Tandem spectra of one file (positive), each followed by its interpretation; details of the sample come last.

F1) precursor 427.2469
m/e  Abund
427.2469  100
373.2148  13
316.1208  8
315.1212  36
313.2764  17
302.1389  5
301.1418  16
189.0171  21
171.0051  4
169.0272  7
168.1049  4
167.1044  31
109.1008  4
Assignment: Ion C24H36NaO5+, likely [M+Na]+ of C24H36O5; structure open. Observed at 8.0 min.
Assigned peaks: 427.2469: C24H36NaO5+ precursor; 315.1212: C16H20NaO5+; 167.1044: C8H16NaO2+; 109.1008: C8H13+
Structure candidates for C24H36O5 [M+Na]+, most likely first: 8% CCCCC(CC)COC(=O)c1ccccc1C(=O)OCC(CC)CCC(C)=O (in silico); 5% 2-O-octanoyl 1-O-octyl benzene-1,2-dicarboxylate, CCCCCCCCOC(=O)c1ccccc1C(=O)OC(=O)CCCCCCC; 87% not listed

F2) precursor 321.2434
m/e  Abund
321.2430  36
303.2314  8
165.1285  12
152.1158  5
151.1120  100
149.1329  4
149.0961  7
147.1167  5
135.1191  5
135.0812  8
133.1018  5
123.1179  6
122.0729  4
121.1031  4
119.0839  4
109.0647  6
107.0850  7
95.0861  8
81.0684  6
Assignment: Ion C20H33O3+, likely [M+H]+ of C20H32O3; structure open. Observed at 8.0 min.
Assigned peaks: 321.2430: C20H33O3+ precursor; 303.2314: C20H31O2+; 151.1120: C10H15O+; 149.1329: C11H17+; 149.0961: C10H13O+; 147.1167: C11H15+; 135.0812: C9H11O+; 133.1018: C10H13+; 109.0647: C7H9O+; 107.0850: C8H11+; 95.0861: C7H11+
Structure candidates for C20H32O3 [M+H]+, most likely first: 33% 11-(3,4-dimethyl-5-propylfuran-2-yl)undec-10-enoic acid, CCCc1oc(C=CCCCCCCCCC(=O)O)c(C)c1C; 67% not listed

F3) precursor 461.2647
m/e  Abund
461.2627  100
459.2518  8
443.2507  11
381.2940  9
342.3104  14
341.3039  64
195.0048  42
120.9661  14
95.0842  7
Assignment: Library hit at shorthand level: LPA 18:0 | C21H43O7P | [M+Na]+. Branching and the place of the chain on the backbone are not determined. Observed at 8.3 min.
Assigned peaks: 461.2627: C21H43NaO7P+ precursor; 443.2507: C21H41NaO6P+

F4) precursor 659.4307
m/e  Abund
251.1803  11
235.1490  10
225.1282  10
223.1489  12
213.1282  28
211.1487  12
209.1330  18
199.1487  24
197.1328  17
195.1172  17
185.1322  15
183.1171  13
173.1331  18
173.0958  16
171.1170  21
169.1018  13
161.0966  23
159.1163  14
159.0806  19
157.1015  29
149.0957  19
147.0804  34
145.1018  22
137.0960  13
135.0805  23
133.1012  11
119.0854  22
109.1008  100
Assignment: [M+H]+ of Fucoxanthin (C42H58O6); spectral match. CC(=O)OC1CC(C)(C)C(=C=CC(C)=CC=CC(C)=CC=CC=C(C)C=CC=C(C)C(=O)CC23OC2(C)CC(O)CC3(C)C)C(C)(O)C1 No standard was run, so an isomer is possible. Observed at 8.4 min.
Assigned peaks: 251.1803: C19H23+; 235.1490: C18H19+; 225.1282: C16H17O+; 223.1489: C17H19+; 213.1282: C15H17O+; 211.1487: C16H19+; 209.1330: C16H17+; 199.1487: C15H19+; 197.1328: C15H17+; 195.1172: C15H15+; 185.1322: C14H17+; 183.1171: C14H15+; 173.1331: C13H17+; 173.0958: C12H13O+; 171.1170: C13H15+; 169.1018: C13H13+; 161.0966: C11H13O+; 159.1163: C12H15+; 159.0806: C11H11O+; 157.1015: C12H13+; 149.0957: C10H13O+; 147.0804: C10H11O+; 145.1018: C11H13+; 137.0960: C9H13O+; 135.0805: C9H11O+; 133.1012: C10H13+; 119.0854: C9H11+; 109.1008: C8H13+

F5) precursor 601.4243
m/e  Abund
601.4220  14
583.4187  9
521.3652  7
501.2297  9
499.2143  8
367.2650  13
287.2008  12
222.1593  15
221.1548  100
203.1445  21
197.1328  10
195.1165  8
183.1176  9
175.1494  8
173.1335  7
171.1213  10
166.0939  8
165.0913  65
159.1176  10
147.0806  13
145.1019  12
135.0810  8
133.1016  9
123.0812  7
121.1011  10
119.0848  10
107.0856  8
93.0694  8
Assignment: Ion formula C40H57O4+; adduct and structure open. Observed at 8.9 min.
Assigned peaks: 601.4220: C40H57O4+ precursor; 521.3652: C34H49O4+; 367.2650: C25H35O2+; 287.2008: C19H27O2+; 221.1548: C14H21O2+; 197.1328: C15H17+; 195.1165: C15H15+; 183.1176: C14H15+; 173.1335: C13H17+; 165.0913: C10H13O2+; 159.1176: C12H15+; 147.0806: C10H11O+; 145.1019: C11H13+; 135.0810: C9H11O+; 133.1016: C10H13+; 123.0812: C8H11O+; 121.1011: C9H13+; 119.0848: C9H11+; 107.0856: C8H11+; 93.0694: C7H9+

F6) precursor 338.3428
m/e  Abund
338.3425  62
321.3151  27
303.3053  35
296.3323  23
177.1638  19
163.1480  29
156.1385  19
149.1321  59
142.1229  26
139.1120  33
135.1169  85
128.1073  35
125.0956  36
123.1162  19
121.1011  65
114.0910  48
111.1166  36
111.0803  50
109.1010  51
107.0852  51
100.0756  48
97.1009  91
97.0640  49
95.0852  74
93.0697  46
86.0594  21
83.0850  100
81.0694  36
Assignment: Ion formula C22H44NO+; adduct and structure open. Observed at 9.6 min.
Assigned peaks: 338.3425: C22H44NO+ precursor; 321.3151: C22H41O+; 303.3053: C22H39+; 296.3323: C20H42N+; 177.1638: C13H21+; 163.1480: C12H19+; 156.1385: C9H18NO+; 149.1321: C11H17+; 142.1229: C8H16NO+; 139.1120: C9H15O+; 135.1169: C10H15+; 128.1073: C7H14NO+; 125.0956: C8H13O+; 123.1162: C9H15+; 121.1011: C9H13+; 114.0910: C6H12NO+; 111.1166: C8H15+; 111.0803: C7H11O+; 109.1010: C8H13+; 107.0852: C8H11+; 100.0756: C5H10NO+; 97.1009: C7H13+; 97.0640: C6H9O+; 95.0852: C7H11+; 93.0697: C7H9+; 86.0594: C4H8NO+; 83.0850: C6H11+; 81.0694: C6H9+

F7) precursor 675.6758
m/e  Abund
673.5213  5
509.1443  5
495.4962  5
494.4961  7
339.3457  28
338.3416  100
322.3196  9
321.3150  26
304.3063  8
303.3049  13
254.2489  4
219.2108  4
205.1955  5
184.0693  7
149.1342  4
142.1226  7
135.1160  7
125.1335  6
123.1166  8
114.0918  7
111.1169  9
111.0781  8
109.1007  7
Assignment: Ion formula C44H87N2O2+; adduct and structure open. Observed at 9.6 min.
Assigned peaks: 494.4961: C32H64NO2+; 338.3416: C22H44NO+; 321.3150: C22H41O+; 303.3049: C22H39+; 254.2489: C16H32NO+; 219.2108: C16H27+; 205.1955: C15H25+; 142.1226: C8H16NO+; 135.1160: C10H15+; 123.1166: C9H15+; 114.0918: C6H12NO+; 111.1169: C8H15+; 109.1007: C8H13+

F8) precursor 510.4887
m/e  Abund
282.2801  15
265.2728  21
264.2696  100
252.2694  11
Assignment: Fragments are those of a ceramide. Mass fits Cer 18:1;O2/14:0, C32H63NO3, as [M+H]+. Observed at 10.4 min.
Assigned peaks: 282.2801: C18H36NO+; 264.2696: C18H34N+; 252.2694: C17H34N+

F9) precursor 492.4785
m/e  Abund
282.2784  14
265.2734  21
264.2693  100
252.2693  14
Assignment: Lipid: Cer 18:1;O2/14:0 (C32H63NO3, [M+H-H2O]+). Double-bond positions are not determined. Observed at 10.4 min.
Assigned peaks: 282.2784: C18H36NO+; 264.2693: C18H34N+; 252.2693: C17H34N+

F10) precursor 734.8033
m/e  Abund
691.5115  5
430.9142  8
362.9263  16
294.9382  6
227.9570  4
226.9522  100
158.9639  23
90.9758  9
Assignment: Not annotated. Observed at 12.0 min.

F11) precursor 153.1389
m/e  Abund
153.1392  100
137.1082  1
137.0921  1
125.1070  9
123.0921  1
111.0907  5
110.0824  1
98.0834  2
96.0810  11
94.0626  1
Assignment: Ion formula C9H17N2+; adduct and structure open. Likely class: Azepanes. Observed at 12.4 min.
Assigned peaks: 153.1392: C9H17N2+ precursor; 137.1082: C8H13N2+; 125.1070: C7H13N2+; 123.0921: C7H11N2+; 111.0907: C6H11N2+; 96.0810: C6H10N+

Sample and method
Organism or sample type: Kyphosus hawaiiensis
MS platform: maXis
Preparation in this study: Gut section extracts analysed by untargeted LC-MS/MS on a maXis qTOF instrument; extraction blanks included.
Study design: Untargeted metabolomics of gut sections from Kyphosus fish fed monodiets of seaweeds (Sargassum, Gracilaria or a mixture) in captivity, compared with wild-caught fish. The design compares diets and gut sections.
This injection: treatment: Sargassum diet; material: gut (foregut or midgut); setting: farmed
Dataset: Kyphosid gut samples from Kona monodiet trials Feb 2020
Tags: fish, seaweed, digestion, metabolomics
